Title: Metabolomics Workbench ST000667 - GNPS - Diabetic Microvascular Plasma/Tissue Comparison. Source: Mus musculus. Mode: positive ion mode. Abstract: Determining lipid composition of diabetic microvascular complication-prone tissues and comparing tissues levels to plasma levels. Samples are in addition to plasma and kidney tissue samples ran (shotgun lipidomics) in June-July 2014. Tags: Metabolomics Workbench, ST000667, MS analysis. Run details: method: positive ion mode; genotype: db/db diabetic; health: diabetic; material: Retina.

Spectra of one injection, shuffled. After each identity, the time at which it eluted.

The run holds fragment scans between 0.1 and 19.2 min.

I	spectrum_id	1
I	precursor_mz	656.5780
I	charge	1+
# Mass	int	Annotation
281.0141	5
309.0445	6
325.0386	5
327.0608	5
355.2877	8	C24H37NO+•
369.3011	8	C22H41O4+
383.3156	59	C23H43O4+
411.3489	26	C25H47O4+
439.3773	12	C27H51O4+
467.4098	8	C29H55O4+
495.4427	11	C31H59O4+
523.4730	24	C33H63O4+
537.4899	4	C34H65O4+
549.2946	4
551.5018	22	C35H67O4+
579.5389	5	C37H71O4+ (loss of C2H7NO2)
591.3813	8
609.3862	4
621.4135	5
621.5817	4
639.4422	10
656.5820	100	C39H78NO6+ (precursor)
-> triacylglycerol; TG 36:0; C39H74O6; [M+NH4]+. Only the total of carbons and double bonds is known. Observed at 8.8 min.

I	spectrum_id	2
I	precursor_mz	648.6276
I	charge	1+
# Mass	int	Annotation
250.2495	3
252.2698	4
262.2547	21	C18H32N+
264.2700	18	C18H34N+
280.2660	3
282.2825	5
490.3998	4
612.5908	4
612.6091	8	C42H78NO+ (loss of 2 H2O)
613.5799	2
630.6160	100	C42H80NO2+ (loss of H2O)
631.5602	4
631.5836	2
648.6207	29
-> Ion C42H82NO3+, likely [M+H]+ of C42H81NO3; structure open. (p = 0.97). Observed at 8.6 min.

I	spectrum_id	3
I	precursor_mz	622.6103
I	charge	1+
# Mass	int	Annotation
252.2703	3
264.2692	50	C18H34N+
282.2799	7	C18H36NO+
339.2961	7
340.3606	3
586.5894	12	C40H76NO+ (loss of 2 H2O)
602.6611	3
604.6003	100	C40H78NO2+ (loss of H2O)
622.6082	24	C40H80NO3+ (precursor)
-> Cer 18:1;O2/22:0, C40H79NO3, [M+H]+; ceramide by its class-specific fragments. Double-bond positions are not determined. Observed at 8.6 min.

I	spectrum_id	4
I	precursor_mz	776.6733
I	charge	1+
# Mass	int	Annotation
209.1887	3
283.2249	3
297.2446	2	C18H33O3+
311.2640	2
385.2696	2
385.2898	1	C29H37+
392.2907	4	C24H40O4+•
477.3840	2
479.4001	7	C29H53NO4+•
491.4070	5
505.4194	29
510.6934	2
519.4367	28
531.4346	3
533.4524	25
545.4590	5	C35H61O4+
547.4672	2
635.5368	4
716.4680	3
758.7317	2
759.6358	1
776.6702	100	C48H90NO6+ (precursor)
-> Precursor ion composition C48H90NO6+; no structure assigned. Observed at 9.6 min.

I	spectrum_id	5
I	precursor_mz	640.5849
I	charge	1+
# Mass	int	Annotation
313.2727	5	C19H37O3+
339.2896	38	C21H39O3+
341.3058	33	C21H41O3+
367.3213	3
605.5490	100	C39H73O4+ (loss of H2O + NH3)
623.5502	6
623.5751	2
640.5880	35	C39H78NO5+ (precursor)
-> Fragments are those of a diacylglycerol. Mass fits DG 18:0_18:1, C39H74O5, as [M+NH4]+. Observed at 8.6 min.
